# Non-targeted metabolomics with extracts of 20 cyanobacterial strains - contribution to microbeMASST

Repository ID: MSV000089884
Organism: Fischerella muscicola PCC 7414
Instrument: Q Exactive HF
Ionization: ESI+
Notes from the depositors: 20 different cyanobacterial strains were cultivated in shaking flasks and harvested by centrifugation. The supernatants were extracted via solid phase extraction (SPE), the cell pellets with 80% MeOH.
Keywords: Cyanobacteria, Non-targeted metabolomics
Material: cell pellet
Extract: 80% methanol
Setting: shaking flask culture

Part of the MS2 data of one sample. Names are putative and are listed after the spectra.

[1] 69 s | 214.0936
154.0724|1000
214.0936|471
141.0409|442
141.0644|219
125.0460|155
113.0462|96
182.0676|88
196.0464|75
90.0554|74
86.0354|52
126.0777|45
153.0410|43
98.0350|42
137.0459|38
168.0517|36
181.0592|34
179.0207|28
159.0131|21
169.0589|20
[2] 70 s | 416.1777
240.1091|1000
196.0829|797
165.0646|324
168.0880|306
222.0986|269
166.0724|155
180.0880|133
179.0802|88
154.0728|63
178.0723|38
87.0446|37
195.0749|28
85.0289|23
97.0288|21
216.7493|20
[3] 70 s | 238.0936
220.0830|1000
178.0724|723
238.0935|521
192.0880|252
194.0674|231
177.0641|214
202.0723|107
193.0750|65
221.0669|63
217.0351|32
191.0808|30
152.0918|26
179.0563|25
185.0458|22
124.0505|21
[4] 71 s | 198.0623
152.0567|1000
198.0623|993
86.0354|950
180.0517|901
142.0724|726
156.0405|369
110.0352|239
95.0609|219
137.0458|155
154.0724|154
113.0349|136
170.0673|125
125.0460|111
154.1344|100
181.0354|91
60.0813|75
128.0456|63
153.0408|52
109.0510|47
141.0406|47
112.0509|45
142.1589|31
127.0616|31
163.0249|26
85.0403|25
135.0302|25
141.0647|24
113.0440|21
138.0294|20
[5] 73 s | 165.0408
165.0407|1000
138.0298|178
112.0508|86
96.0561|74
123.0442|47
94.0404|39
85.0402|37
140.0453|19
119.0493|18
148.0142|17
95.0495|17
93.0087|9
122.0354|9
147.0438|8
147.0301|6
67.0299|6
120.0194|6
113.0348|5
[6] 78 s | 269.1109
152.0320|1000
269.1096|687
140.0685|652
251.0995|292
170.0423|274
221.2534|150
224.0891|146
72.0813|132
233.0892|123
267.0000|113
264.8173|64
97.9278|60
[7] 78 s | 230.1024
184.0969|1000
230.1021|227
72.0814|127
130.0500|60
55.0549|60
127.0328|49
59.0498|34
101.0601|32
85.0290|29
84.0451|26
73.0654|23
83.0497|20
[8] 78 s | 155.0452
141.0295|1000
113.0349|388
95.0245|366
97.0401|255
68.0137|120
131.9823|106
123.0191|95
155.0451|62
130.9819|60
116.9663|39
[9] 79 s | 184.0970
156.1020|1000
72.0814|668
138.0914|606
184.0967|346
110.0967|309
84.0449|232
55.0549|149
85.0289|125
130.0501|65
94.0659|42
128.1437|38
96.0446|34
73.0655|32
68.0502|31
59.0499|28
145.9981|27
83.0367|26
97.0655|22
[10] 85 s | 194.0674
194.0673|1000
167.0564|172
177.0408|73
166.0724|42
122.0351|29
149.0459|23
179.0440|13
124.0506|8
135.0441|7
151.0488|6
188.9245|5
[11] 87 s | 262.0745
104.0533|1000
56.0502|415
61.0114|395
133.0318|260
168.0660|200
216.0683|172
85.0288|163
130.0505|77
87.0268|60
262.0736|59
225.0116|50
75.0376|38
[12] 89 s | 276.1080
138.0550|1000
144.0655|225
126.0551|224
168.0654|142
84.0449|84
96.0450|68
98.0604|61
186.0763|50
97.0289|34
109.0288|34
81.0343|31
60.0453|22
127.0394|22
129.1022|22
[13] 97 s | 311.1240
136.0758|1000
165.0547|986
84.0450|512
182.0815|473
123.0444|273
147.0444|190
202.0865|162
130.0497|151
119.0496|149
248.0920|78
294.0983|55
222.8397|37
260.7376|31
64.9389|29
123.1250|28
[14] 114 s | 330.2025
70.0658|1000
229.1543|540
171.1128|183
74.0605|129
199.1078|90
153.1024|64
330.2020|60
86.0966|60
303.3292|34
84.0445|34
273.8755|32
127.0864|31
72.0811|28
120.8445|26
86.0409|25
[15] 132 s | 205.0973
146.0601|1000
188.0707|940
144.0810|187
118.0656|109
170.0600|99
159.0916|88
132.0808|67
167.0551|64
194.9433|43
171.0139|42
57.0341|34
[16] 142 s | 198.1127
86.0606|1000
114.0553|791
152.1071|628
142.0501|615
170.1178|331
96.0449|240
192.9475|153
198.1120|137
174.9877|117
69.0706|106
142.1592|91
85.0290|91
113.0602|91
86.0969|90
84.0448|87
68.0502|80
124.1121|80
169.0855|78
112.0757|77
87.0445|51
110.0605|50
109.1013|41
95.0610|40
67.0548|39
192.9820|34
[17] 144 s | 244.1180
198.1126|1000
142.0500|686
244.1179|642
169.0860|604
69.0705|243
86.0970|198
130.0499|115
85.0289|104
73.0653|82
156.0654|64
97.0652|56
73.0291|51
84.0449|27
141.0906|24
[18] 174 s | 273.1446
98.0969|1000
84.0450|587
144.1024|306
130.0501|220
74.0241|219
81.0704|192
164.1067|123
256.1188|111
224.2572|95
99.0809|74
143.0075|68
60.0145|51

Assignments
1 (214.0936): Likely formula C7H11N5O3 ([M+H]+, ion C7H12N5O3+). Class: Carboxylic acids and derivatives.
Peaks: 214.0936 = precursor | 182.0676 = C6H8N5O2+ (CH4O lost) | 154.0724 = C5H8N5O+ (C2H4O2 lost) | 153.0410 = C5H5N4O2+ (C2H7NO lost) | 141.0409 = C4H5N4O2+ (C3H7NO lost) | 125.0460 = C4H5N4O+ (C3H7NO2 lost) | 98.0350 = C3H4N3O+ | 90.0554 = C3H8NO2+
Candidates for C7H11N5O3 [M+H]+, with the chance of each: COC(=O)CNc1nc(N)[nH]c(=O)c1N (in silico), p=0.18 | other, p=0.82
2 (416.1777): Likely formula C16H25N5O8 ([M+H]+, ion C16H26N5O8+). Class: Pteridines and derivatives.
Peaks: 154.0728 = C5H8N5O+
3 (238.0936): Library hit: Biopterin; C9H11N5O3; [M+H]+; CC(O)C(O)c1cnc2[nH]c(N)nc(=O)c2n1.
Peaks: 238.0935 = precursor | 221.0669 = C9H9N4O3+ (NH3 lost) | 220.0830 = C9H10N5O2+ (H2O lost) | 202.0723 = C9H8N5O+ (2 H2O lost) | 194.0674 = C7H8N5O2+ (C2H4O lost) | 192.0880 = C8H10N5O+ (CH2O2 lost) | 185.0458 = C9H5N4O+ (2 H2O + NH3 lost) | 179.0563 = C7H7N4O2+ (C2H5NO lost) | 178.0724 = C7H8N5O+ (C2H4O2 lost) | 177.0641 = C7H7N5O+• | 124.0505 = C5H6N3O+
4 (198.0623): Likely formula C6H7N5O3 ([M+H]+, ion C6H8N5O3+).
Peaks: 198.0623 = precursor | 181.0354 = C6H5N4O3+ (NH3 lost) | 180.0517 = C6H6N5O2+ (H2O lost) | 170.0673 = C5H8N5O2+ (CO lost) | 156.0405 = C5H6N3O3+ (CH2N2 lost) | 154.0724 = C5H8N5O+ (CO2 lost) | 153.0408 = C5H5N4O2+ (CH3NO lost) | 152.0567 = C5H6N5O+ (CH2O2 lost) | 141.0406 = C4H5N4O2+ (C2H3NO lost) | 137.0458 = C5H5N4O+ (CH3NO2 lost) | 128.0456 = C4H6N3O2+ (C2H2N2O lost) | 125.0460 = C4H5N4O+ (C2H3NO2 lost) | 113.0349 = C4H5N2O2+ (C2H3N3O lost) | 112.0509 = C4H6N3O+ (C2H2N2O2 lost) | 110.0352 = C4H4N3O+ (C2H4N2O2 lost) | 109.0510 = C4H5N4+ (C2H3NO3 lost) | 95.0609 = C5H7N2+
Candidates for C6H7N5O3 [M+H]+, with the chance of each: CN1C(=O)NC2=NNC=NC2(O)C1=O, p=0.10 | Nc1nc(=O)c2c([nH]1)NC(O)C(=O)N2 (in silico), p=0.07 | NC1=NC2=NCC(=O)NC2(O)C(=O)N1 (in silico), p=0.05 | other, p=0.78
5 (165.0408): Putatively Lumazine (C6H4N4O2, [M+H]+): Oc1nc(O)c2nccnc2n1. Compound class: Pteridines and derivatives.
Peaks: 165.0407 = precursor | 138.0298 = C5H4N3O2+ (HCN lost) | 122.0354 = C5H4N3O+ (HNCO lost) | 94.0404 = C4H4N3+ (C2HNO2 lost) | 93.0087 = C4HN2O+ (C2H4N2O lost) | 67.0299 = C3H3N2+ (C3H2N2O2 lost)
6 (269.1109): Likely formula C10H18N2O5 ([M+Na]+, ion C10H18N2NaO5+). Class: Carboxylic acids and derivatives.
Peaks: 269.1096 = precursor | 224.0891 = C9H15NNaO4+ (CH3NO lost) | 170.0423 = C5H9NNaO4+ (C5H9NO lost) | 152.0320 = C5H7NNaO3+ | 140.0685 = C5H11NNaO2+ | 72.0813 = C4H10N+
Candidates for C10H18N2O5 [M+Na]+, with the chance of each: gamma-glutamylvaline, CC(C)C(NC(=O)CCC(N)C(=O)O)C(=O)O, p=0.09 | CC(C)C(N)C(=O)OC(=O)CCC(N)C(=O)O, p=0.07 | other, p=0.84
7 (230.1024): Likely formula C10H15NO5 ([M+H]+, ion C10H16NO5+). Class: Carboxylic acids and derivatives.
Peaks: 230.1021 = precursor | 184.0969 = C9H14NO3+ (CH2O2 lost) | 130.0500 = C5H8NO3+ | 72.0814 = C4H10N+ | 55.0549 = C4H7+
Candidates for C10H15NO5 [M+H]+, with the chance of each: CC(C)C(C(=O)O)N1C(=O)CCC1C(=O)O (in silico), p=0.16 | CC(C)C(C(=O)O)N1CC(C(=O)O)CC1=O, p=0.05 | other, p=0.79
8 (155.0452): Likely formula C6H6N2O3 ([M+H]+, ion C6H7N2O3+).
Peaks: 155.0451 = precursor | 141.0295 = C5H5N2O3+ (CH2 lost) | 123.0191 = C5H3N2O2+ (CH4O lost) | 113.0349 = C4H5N2O2+ (C2H2O lost) | 97.0401 = C4H5N2O+ (C2H2O2 lost) | 95.0245 = C4H3N2O+ (C2H4O2 lost) | 68.0137 = C3H2NO+ (C3H5NO2 lost)
Candidates for C6H6N2O3 [M+H]+, with the chance of each: methyl 2-oxo-1H-pyrazine-3-carboxylate, COC(=O)c1ncc[nH]c1=O, p=0.47 | methyl 5-hydroxypyrimidine-2-carboxylate, COC(=O)c1ncc(O)cn1, p=0.03 | other, p=0.50
9 (184.0970): The ion is C9H14NO3+. Class: Carboxylic acids and derivatives. May be an in-source fragment.
Peaks: 184.0967 = precursor | 156.1020 = C8H14NO2+ (CO lost) | 138.0914 = C8H12NO+ (CH2O2 lost) | 130.0501 = C5H8NO3+ (C4H6 lost) | 110.0967 = C7H12N+ (C2H2O3 lost) | 94.0659 = C6H8N+ (C3H6O3 lost) | 85.0289 = C4H5O2+ (C5H9NO lost) | 84.0449 = C4H6NO+ | 72.0814 = C4H10N+ | 55.0549 = C4H7+
10 (194.0674): Likely formula C7H7N5O2 ([M+H]+, ion C7H8N5O2+). Class: Pteridines and derivatives.
Peaks: 194.0673 = precursor | 177.0408 = C7H5N4O2+ (NH3 lost) | 167.0564 = C6H7N4O2+ (HCN lost) | 166.0724 = C6H8N5O+ (CO lost) | 149.0459 = C6H5N4O+ (CH3NO lost) | 124.0506 = C5H6N3O+ (C2H2N2O lost) | 122.0351 = C5H4N3O+ (C2H4N2O lost)
Candidates for C7H7N5O2 [M+H]+, with the chance of each: 6-(hydroxymethyl)-2-imino-1H-pteridin-4-ol, N=c1nc(O)c2nc(CO)cnc2[nH]1, p=0.43 | 2-amino-3-methyl-5H-pteridine-4,6-dione, Cn1c(N)nc2ncc(=O)[nH]c2c1=O, p=0.08 | 2-amino-7-methyl-3,5-dihydropteridine-4,6-dione, Cc1nc2[nH]c(=N)nc(O)c2[nH]c1=O, p=0.05 | 2-amino-3-methyl-8H-pteridine-4,7-dione, Cn1c(N)nc2[nH]c(=O)cnc2c1=O, p=0.03 | other, p=0.41
11 (262.0745): The ion is C10H16NO5S+.
Peaks: 262.0736 = precursor | 168.0660 = C8H10NO3+ (C2H6O2S lost) | 133.0318 = C5H9O2S+ | 130.0505 = C5H8NO3+ | 104.0533 = C4H10NS+ | 87.0268 = C4H7S+ | 85.0288 = C4H5O2+ | 61.0114 = C2H5S+ | 56.0502 = C3H6N+
Candidates for C10H15NO5S [M+H]+, with the chance of each: CSCCC(NC(=O)C1CCC(=O)O1)C(=O)O (in silico), p=0.05 | CSCCC(NC(=O)C1=COCCO1)C(=O)O, p=0.05 | CSCCC(NC(=O)CCC(=O)C=O)C(=O)O (in silico), p=0.04 | other, p=0.86
12 (276.1080): The ion is C11H18NO7+.
Peaks: 186.0763 = C8H12NO4+ (C3H6O3 lost) | 168.0654 = C8H10NO3+ | 144.0655 = C6H10NO3+ | 138.0550 = C7H8NO2+ | 126.0551 = C6H8NO2+ | 98.0604 = C5H8NO+ | 96.0450 = C5H6NO+ | 84.0449 = C4H6NO+
13 (311.1240): C14H18N2O6, seen as [M+H]+. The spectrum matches Glutamyltyrosine, NC(CCC(O)=NC(Cc1ccc(O)cc1)C(=O)O)C(=O)O (MSI level 2).
Peaks: 294.0983 = C14H16NO6+ (NH3 lost) | 248.0920 = C13H14NO4+ (CH5NO2 lost) | 202.0865 = C12H12NO2+ | 182.0815 = C9H12NO3+ | 165.0547 = C9H9O3+ (*C(Cc1ccc(O)cc1)C(=O)O) | 147.0444 = C9H7O2+ | 136.0758 = C8H10NO+ tyrosine immonium | 130.0497 = C5H8NO3+ | 123.0444 = C7H7O2+ | 119.0496 = C8H7O+ | 84.0450 = C4H6NO+
14 (330.2025): Likely formula C15H27N3O5 ([M+H]+, ion C15H28N3O5+).
Peaks: 330.2020 = precursor | 199.1078 = C9H15N2O3+ | 171.1128 = C8H15N2O2+ | 153.1024 = C8H13N2O+ | 86.0966 = C5H12N+ | 74.0605 = C3H8NO+ | 70.0658 = C4H8N+
Candidates for C15H27N3O5 [M+H]+, with the chance of each: Thr-Pro-Ile, CCC(C)C(NC(=O)C1CCCN1C(=O)C(N)C(C)O)C(=O)O, p=0.50 | Thr-Pro-Leu, CC(C)CC(NC(=O)C1CCCN1C(=O)C(N)C(C)O)C(=O)O, p=0.09 | other, p=0.41
15 (205.0973): Neutral formula C11H12N2O2 ([M+H]+); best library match Tryptophan, SMILES NC(Cc1c[nH]c2ccccc12)C(=O)O. Ambiguous: O=C(O)CNCc1c[nH]c2ccccc12 fits too. Class: Organoheterocyclic compounds > Indoles and derivatives.
Peaks: 188.0707 = C11H10NO2+ (NH3 lost) | 170.0600 = C11H8NO+ (H2O + NH3 lost) | 159.0916 = C10H11N2+ (CH2O2 lost) | 146.0601 = C9H8NO+ (C2H5NO lost) | 144.0810 = C10H10N+ (CH3NO2 lost) | 132.0808 = C9H10N+ (C2H3NO2 lost) | 118.0656 = C8H8N+ (C3H5NO2 lost)
16 (198.1127): The ion is C10H16NO3+.
Peaks: 198.1120 = precursor | 170.1178 = C9H16NO2+ (CO lost) | 169.0855 = C9H13O3+ (CH3N lost) | 152.1071 = C9H14NO+ (CH2O2 lost) | 142.0501 = C6H8NO3+ (C4H8 lost) | 124.1121 = C8H14N+ (C2H2O3 lost) | 114.0553 = C5H8NO2+ (C5H8O lost) | 113.0602 = C6H9O2+ (C4H7NO lost) | 112.0757 = C6H10NO+ (C4H6O2 lost) | 110.0605 = C6H8NO+ (C4H8O2 lost) | 109.1013 = C8H13+ (C2H3NO3 lost) | 96.0449 = C5H6NO+ | 87.0445 = C4H7O2+ | 86.0969 = C5H12N+ | 86.0606 = C4H8NO+ | 85.0290 = C4H5O2+ | 84.0448 = C4H6NO+ | 69.0706 = C5H9+ | 68.0502 = C4H6N+
17 (244.1180): Likely formula C11H17NO5 ([M+H]+, ion C11H18NO5+). Class: Carboxylic acids and derivatives.
Peaks: 244.1179 = precursor | 198.1126 = C10H16NO3+ (CH2O2 lost) | 169.0860 = C9H13O3+ (C2H5NO2 lost) | 156.0654 = C7H10NO3+ (C4H8O2 lost) | 142.0500 = C6H8NO3+ | 130.0499 = C5H8NO3+ | 97.0652 = C6H9O+ | 86.0970 = C5H12N+ | 85.0289 = C4H5O2+ | 73.0653 = C4H9O+ | 73.0291 = C3H5O2+ | 69.0705 = C5H9+
Candidates for C11H17NO5 [M+H]+, with the chance of each: CC(C)CC(C(=O)O)N1CC(C(=O)O)CC1=O, p=0.37 | CCC(C)C(C(=O)O)N1CC(C(=O)O)CC1=O, p=0.05 | other, p=0.58
18 (273.1446): Likely formula C12H20N2O5 ([M+H]+, ion C12H21N2O5+). Class: Carboxylic acids and derivatives.
Peaks: 256.1188 = C12H18NO5+ (NH3 lost) | 164.1067 = C10H14NO+ | 144.1024 = C7H14NO2+ | 130.0501 = C5H8NO3+ | 99.0809 = C6H11O+ | 98.0969 = C6H12N+ | 84.0450 = C4H6NO+ | 81.0704 = C6H9+ | 74.0241 = C2H4NO2+
Candidates for C12H20N2O5 [M+H]+, with the chance of each: CC=C(C)CC(NC(=O)CCC(N)C(=O)O)C(=O)O, p=0.23 | other, p=0.77
